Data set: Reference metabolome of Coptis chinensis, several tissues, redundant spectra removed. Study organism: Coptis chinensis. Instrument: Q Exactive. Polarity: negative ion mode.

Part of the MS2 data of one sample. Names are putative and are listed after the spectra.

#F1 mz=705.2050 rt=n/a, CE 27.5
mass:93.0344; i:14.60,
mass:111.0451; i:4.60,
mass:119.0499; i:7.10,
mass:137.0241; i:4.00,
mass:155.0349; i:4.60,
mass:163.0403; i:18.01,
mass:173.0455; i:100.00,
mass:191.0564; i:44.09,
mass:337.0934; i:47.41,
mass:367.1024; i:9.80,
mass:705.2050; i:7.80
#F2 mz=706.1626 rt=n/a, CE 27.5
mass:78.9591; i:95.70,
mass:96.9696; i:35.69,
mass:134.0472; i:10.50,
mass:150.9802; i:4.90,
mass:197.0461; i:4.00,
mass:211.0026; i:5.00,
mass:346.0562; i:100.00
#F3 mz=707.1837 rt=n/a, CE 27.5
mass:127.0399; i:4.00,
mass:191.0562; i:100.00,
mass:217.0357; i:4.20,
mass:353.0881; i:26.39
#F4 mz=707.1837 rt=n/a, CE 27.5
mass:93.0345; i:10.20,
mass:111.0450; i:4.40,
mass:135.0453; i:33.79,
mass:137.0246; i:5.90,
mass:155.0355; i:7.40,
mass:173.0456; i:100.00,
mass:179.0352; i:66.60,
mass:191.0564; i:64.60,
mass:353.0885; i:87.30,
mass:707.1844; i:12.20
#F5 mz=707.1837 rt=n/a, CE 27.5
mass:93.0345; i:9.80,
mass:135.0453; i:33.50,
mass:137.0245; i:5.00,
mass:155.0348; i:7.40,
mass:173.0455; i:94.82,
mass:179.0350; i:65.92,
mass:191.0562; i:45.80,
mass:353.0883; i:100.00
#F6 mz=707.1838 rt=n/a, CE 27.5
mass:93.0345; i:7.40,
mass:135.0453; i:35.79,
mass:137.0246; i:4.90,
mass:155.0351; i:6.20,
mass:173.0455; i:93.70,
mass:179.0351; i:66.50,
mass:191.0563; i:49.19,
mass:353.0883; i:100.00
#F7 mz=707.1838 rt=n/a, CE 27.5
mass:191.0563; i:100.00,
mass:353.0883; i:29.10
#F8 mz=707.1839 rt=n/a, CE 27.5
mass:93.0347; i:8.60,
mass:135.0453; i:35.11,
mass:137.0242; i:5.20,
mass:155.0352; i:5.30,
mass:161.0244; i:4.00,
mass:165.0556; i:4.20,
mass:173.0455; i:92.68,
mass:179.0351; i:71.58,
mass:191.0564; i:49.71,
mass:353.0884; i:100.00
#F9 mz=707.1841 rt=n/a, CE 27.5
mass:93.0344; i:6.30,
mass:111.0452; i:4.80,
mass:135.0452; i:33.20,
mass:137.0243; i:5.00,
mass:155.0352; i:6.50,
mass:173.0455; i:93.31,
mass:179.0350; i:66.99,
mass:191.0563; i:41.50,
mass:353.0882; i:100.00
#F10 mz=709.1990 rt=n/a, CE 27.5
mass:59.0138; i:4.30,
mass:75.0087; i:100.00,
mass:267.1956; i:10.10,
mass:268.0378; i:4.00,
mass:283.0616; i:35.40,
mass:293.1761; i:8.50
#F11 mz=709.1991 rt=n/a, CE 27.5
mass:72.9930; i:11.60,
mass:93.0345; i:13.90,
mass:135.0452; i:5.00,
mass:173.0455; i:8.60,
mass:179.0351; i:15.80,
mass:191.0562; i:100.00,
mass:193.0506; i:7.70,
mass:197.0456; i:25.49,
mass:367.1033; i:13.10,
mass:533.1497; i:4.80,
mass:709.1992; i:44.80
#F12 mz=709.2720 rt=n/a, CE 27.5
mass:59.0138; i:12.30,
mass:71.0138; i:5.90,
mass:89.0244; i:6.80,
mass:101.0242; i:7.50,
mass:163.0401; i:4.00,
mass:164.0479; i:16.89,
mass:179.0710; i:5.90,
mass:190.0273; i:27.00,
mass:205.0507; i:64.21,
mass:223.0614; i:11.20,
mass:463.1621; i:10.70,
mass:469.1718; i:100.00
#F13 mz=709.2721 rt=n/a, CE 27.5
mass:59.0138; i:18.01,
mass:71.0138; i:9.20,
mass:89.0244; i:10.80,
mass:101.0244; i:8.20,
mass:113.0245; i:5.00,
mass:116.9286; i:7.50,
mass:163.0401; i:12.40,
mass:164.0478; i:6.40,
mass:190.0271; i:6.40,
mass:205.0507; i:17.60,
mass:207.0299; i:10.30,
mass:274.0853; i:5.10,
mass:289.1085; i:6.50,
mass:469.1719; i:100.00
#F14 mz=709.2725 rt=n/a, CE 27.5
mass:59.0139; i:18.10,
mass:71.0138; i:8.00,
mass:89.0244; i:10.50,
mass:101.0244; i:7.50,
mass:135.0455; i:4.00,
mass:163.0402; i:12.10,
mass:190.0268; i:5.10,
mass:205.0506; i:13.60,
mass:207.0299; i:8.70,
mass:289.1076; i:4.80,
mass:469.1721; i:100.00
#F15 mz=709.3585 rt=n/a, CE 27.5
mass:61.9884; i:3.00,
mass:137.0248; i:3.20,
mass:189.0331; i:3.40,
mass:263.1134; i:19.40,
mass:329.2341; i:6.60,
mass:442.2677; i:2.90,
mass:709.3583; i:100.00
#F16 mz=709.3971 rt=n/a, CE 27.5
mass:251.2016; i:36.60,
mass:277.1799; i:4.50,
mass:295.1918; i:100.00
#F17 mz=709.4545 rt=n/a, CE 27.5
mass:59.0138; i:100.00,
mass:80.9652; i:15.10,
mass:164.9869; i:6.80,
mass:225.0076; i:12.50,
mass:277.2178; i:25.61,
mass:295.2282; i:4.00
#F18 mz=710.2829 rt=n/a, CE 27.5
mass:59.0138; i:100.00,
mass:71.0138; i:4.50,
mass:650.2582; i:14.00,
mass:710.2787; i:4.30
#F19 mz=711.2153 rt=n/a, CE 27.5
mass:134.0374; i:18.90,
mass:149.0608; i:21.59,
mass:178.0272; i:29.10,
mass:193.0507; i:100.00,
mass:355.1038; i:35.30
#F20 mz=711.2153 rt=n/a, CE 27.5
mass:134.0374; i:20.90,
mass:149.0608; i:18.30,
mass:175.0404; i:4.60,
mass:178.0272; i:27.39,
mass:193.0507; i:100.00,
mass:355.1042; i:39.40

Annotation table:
F1 (705.2050): C33H37O17-; most likely C33H38O17 as [M-H]-. No structure assigned. Confidence 0.94.
Peaks: 93.0344 C6H5O-; 111.0451 C6H7O2-; 119.0499 C8H7O-; 137.0241 C7H5O3-; 155.0349 C7H7O4-; 163.0403 C9H7O3-; 173.0455 C7H9O5-; 191.0564 C7H11O6-; 337.0934 C16H17O8-; 367.1024 C17H19O9-; 705.2050 C33H37O17- (precursor)
F2 (706.1626): No annotation.
F3 (707.1837): Composition C32H35O18-; not identified further.
Peaks: 127.0399 C6H7O3-; 191.0562 C7H11O6-; 217.0357 C8H9O7-; 353.0881 C16H17O9-
F4 (707.1837): Composition C32H35O18-; not identified further. Confidence 0.99.
Peaks: 93.0345 C6H5O-; 111.0450 C6H7O2-; 135.0453 C8H7O2-; 137.0246 C7H5O3-; 155.0355 C7H7O4-; 173.0456 C7H9O5-; 179.0352 C9H7O4-; 191.0564 C7H11O6-; 353.0885 C16H17O9-; 707.1844 C32H35O18- (precursor)
F5 (707.1837): Composition C32H35O18-; not identified further. Class: Organooxygen compounds.
Peaks: 93.0345 C6H5O-; 135.0453 C8H7O2-; 137.0245 C7H5O3-; 155.0348 C7H7O4-; 173.0455 C7H9O5-; 179.0350 C9H7O4-; 191.0562 C7H11O6-; 353.0883 C16H17O9-
F6 (707.1838): Composition C32H35O18-; not identified further.
Peaks: 93.0345 C6H5O-; 135.0453 C8H7O2-; 137.0246 C7H5O3-; 155.0351 C7H7O4-; 173.0455 C7H9O5-; 179.0351 C9H7O4-; 191.0563 C7H11O6-; 353.0883 C16H17O9-
F7 (707.1838): Composition C32H35O18-; not identified further. Confidence 1.00.
Peaks: 191.0563 C7H11O6-; 353.0883 C16H17O9-
F8 (707.1839): Composition C32H35O18-; not identified further. Confidence 0.99.
Peaks: 93.0347 C6H5O-; 135.0453 C8H7O2-; 137.0242 C7H5O3-; 155.0352 C7H7O4-; 161.0244 C9H5O3-; 165.0556 C9H9O3-; 173.0455 C7H9O5-; 179.0351 C9H7O4-; 191.0564 C7H11O6-; 353.0884 C16H17O9-
F9 (707.1841): Composition C32H35O18-; not identified further. Class: Organooxygen compounds.
Peaks: 93.0344 C6H5O-; 111.0452 C6H7O2-; 135.0452 C8H7O2-; 137.0243 C7H5O3-; 155.0352 C7H7O4-; 173.0455 C7H9O5-; 179.0350 C9H7O4-; 191.0563 C7H11O6-; 353.0882 C16H17O9-
F10 (709.1990): Not annotated.
F11 (709.1991): C32H37O18-; most likely C32H38O18 as [M-H]-. No structure assigned. Confidence 0.99.
Peaks: 72.9930 C2HO3-; 93.0345 C6H5O-; 135.0452 C8H7O2-; 173.0455 C7H9O5-; 179.0351 C9H7O4-; 191.0562 C7H11O6-; 193.0506 C10H9O4-; 197.0456 C9H9O5-; 367.1033 C17H19O9-; 533.1497 C22H29O15-; 709.1992 C32H37O18- (precursor)
F12 (709.2720): Composition C34H45O16-; not identified further.
Peaks: 59.0138 C2H3O2-; 71.0138 C3H3O2-; 89.0244 C3H5O3-; 101.0242 C4H5O3-; 163.0401 C9H7O3-; 164.0479 C9H8O3-•; 179.0710 C10H11O3-; 190.0273 C10H6O4-•; 205.0507 C11H9O4-; 223.0614 C11H11O5-; 463.1621 C23H27O10-; 469.1718 C22H29O11-
F13 (709.2721): Composition C34H45O16-; not identified further. Confidence 0.97.
Peaks: 59.0138 C2H3O2-; 71.0138 C3H3O2-; 89.0244 C3H5O3-; 101.0244 C4H5O3-; 113.0245 C5H5O3-; 163.0401 C9H7O3-; 205.0507 C11H9O4-; 207.0299 C10H7O5-; 289.1085 C16H17O5-; 469.1719 C22H29O11-
F14 (709.2725): Composition C34H45O16-; not identified further.
Peaks: 59.0139 C2H3O2-; 71.0138 C3H3O2-; 89.0244 C3H5O3-; 101.0244 C4H5O3-; 135.0455 C8H7O2-; 163.0402 C9H7O3-; 205.0506 C11H9O4-; 207.0299 C10H7O5-; 289.1076 C16H17O5-; 469.1721 C22H29O11-
F15 (709.3585): No annotation.
F16 (709.3971): No confident match or formula.
F17 (709.4545): Unknown.
F18 (710.2829): Unknown.
F19 (711.2153): Composition C32H39O18-; not identified further.
Peaks: 134.0374 C8H6O2-•; 149.0608 C9H9O2-; 178.0272 C9H6O4-•; 193.0507 C10H9O4-; 355.1038 C16H19O9-
F20 (711.2153): Composition C32H39O18-; not identified further. Confidence 0.96.
Peaks: 134.0374 C8H6O2-•; 149.0608 C9H9O2-; 175.0404 C10H7O3-; 178.0272 C9H6O4-•; 193.0507 C10H9O4-; 355.1042 C16H19O9-
